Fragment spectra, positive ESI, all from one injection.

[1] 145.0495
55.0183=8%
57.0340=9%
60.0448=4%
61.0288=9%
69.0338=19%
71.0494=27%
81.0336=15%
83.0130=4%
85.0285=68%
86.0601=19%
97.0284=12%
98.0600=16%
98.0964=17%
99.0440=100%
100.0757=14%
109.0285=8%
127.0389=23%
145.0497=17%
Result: Ion formula C6H9O4+; adduct and structure open. Elutes at 0.1 min.
Peaks: 145.0497 C6H9O4+ (precursor) | 127.0389 C6H7O3+ | 109.0285 C6H5O2+ | 99.0440 C5H7O2+ | 97.0284 C5H5O2+ | 85.0285 C4H5O2+ | 83.0130 C4H3O2+ | 81.0336 C5H5O+ | 71.0494 C4H7O+ | 69.0338 C4H5O+ | 61.0288 C2H5O2+ | 57.0340 C3H5O+ | 55.0183 C3H3O+

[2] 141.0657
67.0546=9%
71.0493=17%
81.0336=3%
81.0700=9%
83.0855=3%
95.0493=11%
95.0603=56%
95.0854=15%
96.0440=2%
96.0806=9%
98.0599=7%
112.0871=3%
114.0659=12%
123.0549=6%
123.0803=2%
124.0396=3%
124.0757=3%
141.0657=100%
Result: Ion C6H9N2O2+, likely [M+H]+ of C6H8N2O2; structure open. Elutes at 0.1 min.
Peaks: 141.0657 C6H9N2O2+ (precursor) | 124.0396 C6H6NO2+ | 123.0549 C6H7N2O+ | 98.0599 C5H8NO+ | 96.0440 C5H6NO+ | 95.0603 C5H7N2+ | 81.0336 C5H5O+ | 71.0493 C4H7O+ | 67.0546 C5H7+

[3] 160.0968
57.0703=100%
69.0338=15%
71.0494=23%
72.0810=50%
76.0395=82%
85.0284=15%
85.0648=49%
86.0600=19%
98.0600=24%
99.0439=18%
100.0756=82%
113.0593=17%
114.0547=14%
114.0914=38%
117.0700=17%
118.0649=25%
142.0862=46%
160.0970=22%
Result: Ion C7H14NO3+, likely [M+H]+ of C7H13NO3; structure open. Elutes at 0.1 min.
Peaks: 160.0970 C7H14NO3+ (precursor) | 142.0862 C7H12NO2+ | 114.0914 C6H12NO+ | 114.0547 C5H8NO2+ | 113.0593 C6H9O2+ | 100.0756 C5H10NO+ | 99.0439 C5H7O2+ | 98.0600 C5H8NO+ | 86.0600 C4H8NO+ | 85.0648 C5H9O+ | 85.0284 C4H5O2+ | 76.0395 C2H6NO2+ | 72.0810 C4H10N+ | 71.0494 C4H7O+ | 69.0338 C4H5O+ | 57.0703 C4H9+
Structure candidates for C7H13NO3 [M+H]+, most likely first: 0.06 Gly-C5:0, CCCCC(=O)NCC(=O)O | 0.04 Isovalerylglycine, CC(C)CC(=O)NCC(=O)O | 0.03 2-methylbutyrylglycine, CCC(C)C(=O)NCC(=O)O | 0.87 something else

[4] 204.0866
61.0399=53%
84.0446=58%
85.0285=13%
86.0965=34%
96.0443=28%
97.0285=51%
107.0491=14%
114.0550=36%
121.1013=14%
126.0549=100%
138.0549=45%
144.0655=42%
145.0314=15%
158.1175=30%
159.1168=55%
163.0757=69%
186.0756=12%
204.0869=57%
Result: Ion formula C8H14NO5+; adduct and structure open. Elutes at 0.1 min.
Peaks: 204.0869 C8H14NO5+ (precursor) | 186.0756 C8H12NO4+ | 144.0655 C6H10NO3+ | 138.0549 C7H8NO2+ | 126.0549 C6H8NO2+ | 114.0550 C5H8NO2+ | 107.0491 C7H7O+ | 97.0285 C5H5O2+ | 96.0443 C5H6NO+ | 86.0965 C5H12N+ | 85.0285 C4H5O2+ | 84.0446 C4H6NO+
Structure candidates, most likely first: 0.10 N-Acetyl-D-Mannosamine, CC(=O)NC(C=O)C(O)C(O)C(O)CO as [M+H-H2O]+ | 0.06 CC1=NC2C(O1)OC(CO)C(O)C2O as [M+H]+ | 0.06 N-acetylglucosamine, CC(=O)NC1C(O)OC(CO)C(O)C1O as [M+H-H2O]+ | 0.03 C=C(O)NC1C(O)OC(CO)C(O)C1O as [M+H-H2O]+ | 0.75 something else

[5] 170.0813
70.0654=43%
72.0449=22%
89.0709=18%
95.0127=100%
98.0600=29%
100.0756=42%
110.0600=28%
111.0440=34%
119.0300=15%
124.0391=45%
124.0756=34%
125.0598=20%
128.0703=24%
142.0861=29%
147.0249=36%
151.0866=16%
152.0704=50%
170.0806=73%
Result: Ion C8H12NO3+, likely [M+H]+ of C8H11NO3; structure open. Elutes at 1.4 min.
Peaks: 170.0806 C8H12NO3+ (precursor) | 152.0704 C8H10NO2+ | 142.0861 C7H12NO2+ | 128.0703 C6H10NO2+ | 125.0598 C7H9O2+ | 124.0756 C7H10NO+ | 124.0391 C6H6NO2+ | 111.0440 C6H7O2+ | 110.0600 C6H8NO+ | 100.0756 C5H10NO+ | 98.0600 C5H8NO+ | 95.0127 C5H3O2+ | 72.0449 C3H6NO+ | 70.0654 C4H8N+

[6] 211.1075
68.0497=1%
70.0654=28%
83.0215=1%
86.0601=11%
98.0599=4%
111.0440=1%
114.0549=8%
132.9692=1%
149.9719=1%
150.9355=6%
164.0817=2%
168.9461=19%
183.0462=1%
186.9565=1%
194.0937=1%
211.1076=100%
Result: Ion C10H15N2O3+, likely [M+H]+ of C10H14N2O3; structure open. Likely class: Carboxylic acids and derivatives. Elutes at 1.6 min.
Peaks: 211.1076 C10H15N2O3+ (precursor) | 114.0549 C5H8NO2+ | 98.0599 C5H8NO+ | 86.0601 C4H8NO+ | 70.0654 C4H8N+
Structure candidates for C10H14N2O3 [M+H]+, most likely first: 0.37 Cyclic-Pro-hyp, O=C1C2CC(O)CN2C(=O)C2CCCN12 | 0.63 something else

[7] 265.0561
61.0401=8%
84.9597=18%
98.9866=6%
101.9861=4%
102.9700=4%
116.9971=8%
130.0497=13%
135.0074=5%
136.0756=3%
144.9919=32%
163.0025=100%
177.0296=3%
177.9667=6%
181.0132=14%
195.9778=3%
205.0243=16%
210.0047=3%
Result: Unassigned. Elutes at 1.8 min.

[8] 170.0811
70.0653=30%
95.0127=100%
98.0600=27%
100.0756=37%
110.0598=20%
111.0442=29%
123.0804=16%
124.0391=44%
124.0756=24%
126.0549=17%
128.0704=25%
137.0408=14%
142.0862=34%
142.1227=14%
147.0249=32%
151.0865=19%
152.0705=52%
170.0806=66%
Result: Ion formula C8H12NO3+; adduct and structure open. Elutes at 1.8 min.
Peaks: 170.0806 C8H12NO3+ (precursor) | 152.0705 C8H10NO2+ | 142.0862 C7H12NO2+ | 128.0704 C6H10NO2+ | 126.0549 C6H8NO2+ | 124.0756 C7H10NO+ | 124.0391 C6H6NO2+ | 111.0442 C6H7O2+ | 110.0598 C6H8NO+ | 100.0756 C5H10NO+ | 98.0600 C5H8NO+ | 95.0127 C5H3O2+ | 70.0653 C4H8N+

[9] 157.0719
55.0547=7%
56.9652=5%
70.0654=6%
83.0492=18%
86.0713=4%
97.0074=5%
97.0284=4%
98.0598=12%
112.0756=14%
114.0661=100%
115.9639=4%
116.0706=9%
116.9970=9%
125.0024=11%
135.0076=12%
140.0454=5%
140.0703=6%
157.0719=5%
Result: Ion C5H9N4O2+, likely [M+H]+ of C5H8N4O2; structure open. Elutes at 1.9 min.
Peaks: 157.0719 C5H9N4O2+ (precursor) | 140.0454 C5H6N3O2+ | 114.0661 C4H8N3O+ | 86.0713 C3H8N3+ | 70.0654 C4H8N+

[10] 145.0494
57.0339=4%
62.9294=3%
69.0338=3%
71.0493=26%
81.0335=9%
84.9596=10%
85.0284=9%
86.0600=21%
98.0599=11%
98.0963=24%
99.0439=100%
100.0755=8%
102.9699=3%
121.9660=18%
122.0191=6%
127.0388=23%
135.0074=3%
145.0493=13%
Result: Ion formula C6H9O4+; adduct and structure open. Elutes at 2.2 min.
Peaks: 145.0493 C6H9O4+ (precursor) | 127.0388 C6H7O3+ | 99.0439 C5H7O2+ | 85.0284 C4H5O2+ | 81.0335 C5H5O+ | 71.0493 C4H7O+

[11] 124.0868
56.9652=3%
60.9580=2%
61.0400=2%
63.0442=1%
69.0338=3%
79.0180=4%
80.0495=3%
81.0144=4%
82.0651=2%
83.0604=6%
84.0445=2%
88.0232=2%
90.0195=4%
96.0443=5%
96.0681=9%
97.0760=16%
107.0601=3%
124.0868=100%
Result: Ion formula C6H10N3+; adduct and structure open. Likely class: Diazines. Elutes at 2.2 min.
Peaks: 124.0868 C6H10N3+ (precursor) | 107.0601 C6H7N2+ | 97.0760 C5H9N2+ | 83.0604 C4H7N2+ | 82.0651 C5H8N+ | 80.0495 C5H6N+

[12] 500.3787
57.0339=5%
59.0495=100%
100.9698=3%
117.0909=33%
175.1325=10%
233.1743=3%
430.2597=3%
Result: PPG (8), CC(O)COC(C)COC(C)COC(C)COC(C)COC(C)COC(C)COC(C)CO or a close isomer (C24H50O9, [M+NH4]+). Likely class: Organooxygen compounds. Elutes at 2.3 min.
Peaks: 175.1325 C9H19O3+ | 117.0909 C6H13O2+ | 59.0495 C3H7O+ | 57.0339 C3H5O+
Structure candidates for C24H50O9 [M+NH4]+, most likely first: 0.39 PPG (8), CC(O)COC(C)COC(C)COC(C)COC(C)COC(C)COC(C)COC(C)CO | 0.06 CC(O)COC(C)COC(C)COC(C)COCC(C)OCC(C)OCC(C)OCC(C)O | 0.55 something else

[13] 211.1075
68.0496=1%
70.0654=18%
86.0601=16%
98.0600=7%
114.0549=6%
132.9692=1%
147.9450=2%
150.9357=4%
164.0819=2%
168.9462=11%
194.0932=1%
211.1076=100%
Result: Ion C10H15N2O3+, likely [M+H]+ of C10H14N2O3; structure open. Likely class: Carboxylic acids and derivatives. Elutes at 2.4 min.
Peaks: 211.1076 C10H15N2O3+ (precursor) | 114.0549 C5H8NO2+ | 98.0600 C5H8NO+ | 86.0601 C4H8NO+ | 70.0654 C4H8N+
Structure candidates for C10H14N2O3 [M+H]+, most likely first: 0.38 Cyclic-Pro-hyp, O=C1C2CC(O)CN2C(=O)C2CCCN12 | 0.62 something else

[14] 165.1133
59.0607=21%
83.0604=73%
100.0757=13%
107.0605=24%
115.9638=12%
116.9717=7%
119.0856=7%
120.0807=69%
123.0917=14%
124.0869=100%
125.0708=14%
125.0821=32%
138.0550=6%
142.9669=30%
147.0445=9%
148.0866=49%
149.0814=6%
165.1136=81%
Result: Ion formula C8H13N4+; adduct and structure open. Elutes at 2.4 min.
Peaks: 165.1136 C8H13N4+ (precursor) | 149.0814 C7H9N4+ | 148.0866 C8H10N3+ | 125.0821 C5H9N4+ | 124.0869 C6H10N3+ | 123.0917 C7H11N2+ | 107.0605 C6H7N2+ | 83.0604 C4H7N2+ | 59.0607 C2H7N2+

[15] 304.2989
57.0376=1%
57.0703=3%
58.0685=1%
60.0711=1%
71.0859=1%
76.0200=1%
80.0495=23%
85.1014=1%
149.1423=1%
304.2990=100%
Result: Cetylpyridinium, CCCCCCCCCCCCCCCC[n+]1ccccc1 or a close isomer (C21H38N, [M]+). Elutes at 2.5 min.
Peaks: 304.2990 C21H38N+ (precursor) | 80.0495 C5H6N+ | 71.0859 C5H11+ | 57.0703 C4H9+
Structure candidates for C21H38N [M]+, most likely first: 0.49 Cetylpyridinium, CCCCCCCCCCCCCCCC[n+]1ccccc1 | 0.51 something else

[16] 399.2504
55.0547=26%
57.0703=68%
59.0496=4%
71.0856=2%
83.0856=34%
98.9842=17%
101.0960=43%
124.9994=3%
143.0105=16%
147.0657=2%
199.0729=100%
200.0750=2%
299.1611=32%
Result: Tri(butoxyethyl)phosphate, CCCCOCCOP(=O)(OCCOCCCC)OCCOCCCC or a close isomer (C18H39O7P, [M+H]+). Elutes at 2.6 min.
Peaks: 299.1611 C12H28O6P+ | 199.0729 C6H16O5P+ | 143.0105 C2H8O5P+ | 101.0960 C6H13O+ | 98.9842 H4O4P+ | 83.0856 C6H11+ | 57.0703 C4H9+ | 55.0547 C4H7+
Structure candidates for C18H39O7P [M+H]+, most likely first: 0.48 Tri(butoxyethyl)phosphate, CCCCOCCOP(=O)(OCCOCCCC)OCCOCCCC | 0.52 something else

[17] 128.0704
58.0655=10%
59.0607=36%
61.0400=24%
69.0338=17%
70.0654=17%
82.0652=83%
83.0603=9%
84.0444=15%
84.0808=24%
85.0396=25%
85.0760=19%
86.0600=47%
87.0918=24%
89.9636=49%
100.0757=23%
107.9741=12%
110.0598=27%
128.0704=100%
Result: Ion formula C6H10NO2+; adduct and structure open. Elutes at 2.6 min.
Peaks: 128.0704 C6H10NO2+ (precursor) | 110.0598 C6H8NO+ | 100.0757 C5H10NO+ | 86.0600 C4H8NO+ | 84.0808 C5H10N+ | 84.0444 C4H6NO+ | 82.0652 C5H8N+ | 70.0654 C4H8N+ | 69.0338 C4H5O+ | 58.0655 C3H8N+

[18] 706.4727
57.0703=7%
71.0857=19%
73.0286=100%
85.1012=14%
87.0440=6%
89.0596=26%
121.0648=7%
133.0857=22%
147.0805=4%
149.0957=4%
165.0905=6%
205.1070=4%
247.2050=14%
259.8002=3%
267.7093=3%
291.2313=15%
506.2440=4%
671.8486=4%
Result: Ion C36H68NO12+, likely [M+NH4]+ of C36H64O12; structure open. Elutes at 2.6 min.
Peaks: 291.2313 C19H31O2+ | 247.2050 C17H27O+ | 165.0905 C10H13O2+ | 147.0805 C10H11O+ | 133.0857 C6H13O3+ | 121.0648 C8H9O+ | 89.0596 C4H9O2+ | 87.0440 C4H7O2+ | 85.1012 C6H13+ | 73.0286 C3H5O2+ | 71.0857 C5H11+ | 57.0703 C4H9+
Structure candidates for C36H64O12 [M+NH4]+, most likely first: 0.15 CCCCCCCCCc1ccc(OCCOCCOCCOCCOCCOCCOCCOCCOCCOCCOC=O)cc1 (in silico) | 0.08 CCCCCCCCCc1ccc(OCCOCCOCCOCCOCCOCCOCCOCCOCCOCC(=O)OC)cc1 | 0.07 CCCCCCCCCc1ccc(OCCOCCOCCOCCOCCOCCOCCOCCOCCOCCC(=O)O)cc1 | 0.70 something else

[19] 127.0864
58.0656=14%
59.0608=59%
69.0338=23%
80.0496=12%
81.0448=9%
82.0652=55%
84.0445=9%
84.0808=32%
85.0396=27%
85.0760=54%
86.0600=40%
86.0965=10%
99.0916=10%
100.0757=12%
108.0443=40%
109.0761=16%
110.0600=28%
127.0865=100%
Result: Ion formula C6H11N2O+; adduct and structure open. Elutes at 2.7 min.
Peaks: 127.0865 C6H11N2O+ (precursor) | 110.0600 C6H8NO+ | 109.0761 C6H9N2+ | 100.0757 C5H10NO+ | 99.0916 C5H11N2+ | 86.0600 C4H8NO+ | 85.0760 C4H9N2+ | 85.0396 C3H5N2O+ | 84.0808 C5H10N+ | 84.0445 C4H6NO+ | 82.0652 C5H8N+ | 81.0448 C4H5N2+ | 80.0496 C5H6N+ | 69.0338 C4H5O+ | 59.0608 C2H7N2+ | 58.0656 C3H8N+

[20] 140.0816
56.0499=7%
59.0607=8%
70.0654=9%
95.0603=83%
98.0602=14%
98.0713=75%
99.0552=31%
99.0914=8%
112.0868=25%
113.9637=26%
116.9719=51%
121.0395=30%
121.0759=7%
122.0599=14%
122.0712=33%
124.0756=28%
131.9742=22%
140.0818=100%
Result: Ion formula C6H10N3O+; adduct and structure open. Elutes at 2.8 min.
Peaks: 140.0818 C6H10N3O+ (precursor) | 122.0712 C6H8N3+ | 112.0868 C5H10N3+ | 99.0552 C4H7N2O+ | 98.0713 C4H8N3+ | 98.0602 C5H8NO+ | 95.0603 C5H7N2+ | 70.0654 C4H8N+ | 59.0607 C2H7N2+ | 56.0499 C3H6N+

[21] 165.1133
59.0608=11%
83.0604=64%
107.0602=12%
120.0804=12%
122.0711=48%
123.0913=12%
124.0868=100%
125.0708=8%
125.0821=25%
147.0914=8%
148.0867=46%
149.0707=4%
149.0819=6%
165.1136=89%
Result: Ion formula C8H13N4+; adduct and structure open. Elutes at 2.8 min.
Peaks: 165.1136 C8H13N4+ (precursor) | 149.0819 C7H9N4+ | 148.0867 C8H10N3+ | 125.0821 C5H9N4+ | 124.0868 C6H10N3+ | 123.0913 C7H11N2+ | 122.0711 C6H8N3+ | 107.0602 C6H7N2+ | 83.0604 C4H7N2+ | 59.0608 C2H7N2+

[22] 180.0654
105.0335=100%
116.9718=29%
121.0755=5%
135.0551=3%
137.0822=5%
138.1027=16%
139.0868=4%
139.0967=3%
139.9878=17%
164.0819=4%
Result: Ion formula C9H10NO3+; adduct and structure open. Likely class: Benzene and substituted derivatives. Elutes at 2.9 min.
Peaks: 105.0335 C7H5O+

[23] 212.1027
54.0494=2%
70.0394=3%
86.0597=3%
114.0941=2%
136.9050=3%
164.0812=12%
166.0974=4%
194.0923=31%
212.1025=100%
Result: Ion C9H14N3O3+, likely [M+H]+ of C9H13N3O3; structure open. Elutes at 2.9 min.
Peaks: 212.1025 C9H14N3O3+ (precursor) | 194.0923 C9H12N3O2+ | 166.0974 C8H12N3O+ | 164.0812 C8H10N3O+ | 86.0597 C4H8NO+

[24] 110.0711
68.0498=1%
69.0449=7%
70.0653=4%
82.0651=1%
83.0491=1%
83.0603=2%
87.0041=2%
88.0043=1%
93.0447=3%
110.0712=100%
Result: Ion formula C5H8N3+; adduct and structure open. Elutes at 3.2 min.
Peaks: 110.0712 C5H8N3+ (precursor) | 93.0447 C5H5N2+ | 83.0603 C4H7N2+ | 70.0653 C4H8N+ | 69.0449 C3H5N2+ | 68.0498 C4H6N+

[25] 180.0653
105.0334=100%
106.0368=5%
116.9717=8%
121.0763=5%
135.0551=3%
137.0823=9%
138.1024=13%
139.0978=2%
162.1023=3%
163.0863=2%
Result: Ion formula C9H10NO3+; adduct and structure open. Likely class: Benzene and substituted derivatives. Elutes at 3.2 min.
Peaks: 105.0334 C7H5O+

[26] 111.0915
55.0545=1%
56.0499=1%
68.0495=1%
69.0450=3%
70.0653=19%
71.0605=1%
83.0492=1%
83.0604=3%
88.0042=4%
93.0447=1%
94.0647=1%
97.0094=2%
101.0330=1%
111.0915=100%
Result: Ion formula C6H11N2+; adduct and structure open. Elutes at 3.5 min.
Peaks: 111.0915 C6H11N2+ (precursor) | 94.0647 C6H8N+ | 83.0604 C4H7N2+ | 70.0653 C4H8N+ | 69.0450 C3H5N2+

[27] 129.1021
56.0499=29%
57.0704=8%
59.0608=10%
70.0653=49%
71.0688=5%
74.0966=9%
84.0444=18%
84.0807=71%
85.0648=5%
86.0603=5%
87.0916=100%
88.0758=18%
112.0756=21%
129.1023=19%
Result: Ion formula C6H13N2O+; adduct and structure open. Elutes at 3.7 min.
Peaks: 129.1023 C6H13N2O+ (precursor) | 112.0756 C6H10NO+ | 88.0758 C4H10NO+ | 87.0916 C4H11N2+ | 86.0603 C4H8NO+ | 85.0648 C5H9O+ | 84.0807 C5H10N+ | 84.0444 C4H6NO+ | 74.0966 C4H12N+ | 70.0653 C4H8N+ | 59.0608 C2H7N2+ | 57.0704 C4H9+ | 56.0499 C3H6N+

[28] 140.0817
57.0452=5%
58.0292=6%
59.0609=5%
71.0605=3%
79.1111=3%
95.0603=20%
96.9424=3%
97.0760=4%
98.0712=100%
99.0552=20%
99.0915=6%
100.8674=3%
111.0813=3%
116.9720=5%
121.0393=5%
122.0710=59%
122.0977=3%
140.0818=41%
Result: Ion C6H10N3O+, likely [M+H]+ of C6H9N3O; structure open. Likely class: Organonitrogen compounds. Elutes at 3.9 min.
Peaks: 140.0818 C6H10N3O+ (precursor) | 122.0710 C6H8N3+ | 99.0552 C4H7N2O+ | 98.0712 C4H8N3+ | 95.0603 C5H7N2+ | 59.0609 C2H7N2+ | 58.0292 C2H4NO+ | 57.0452 C2H5N2+

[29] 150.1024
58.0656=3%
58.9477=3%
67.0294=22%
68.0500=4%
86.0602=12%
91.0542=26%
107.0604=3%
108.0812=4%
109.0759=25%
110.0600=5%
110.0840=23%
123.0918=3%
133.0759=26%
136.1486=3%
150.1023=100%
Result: Ion formula C8H12N3+; adduct and structure open. Elutes at 4.0 min.
Peaks: 150.1023 C8H12N3+ (precursor) | 133.0759 C8H9N2+ | 123.0918 C7H11N2+ | 109.0759 C6H9N2+ | 108.0812 C7H10N+ | 107.0604 C6H7N2+ | 91.0542 C7H7+ | 68.0500 C4H6N+ | 67.0294 C3H3N2+ | 58.0656 C3H8N+

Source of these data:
MS platform: Q Exactive
Sample metadata: run type: blank; method: C18 RP-UHPLC positive mode, Q Exactive
Project: SEED Grants - - Urine
Keywords: GNPS, Urine, SEED Grants, Metabolomics
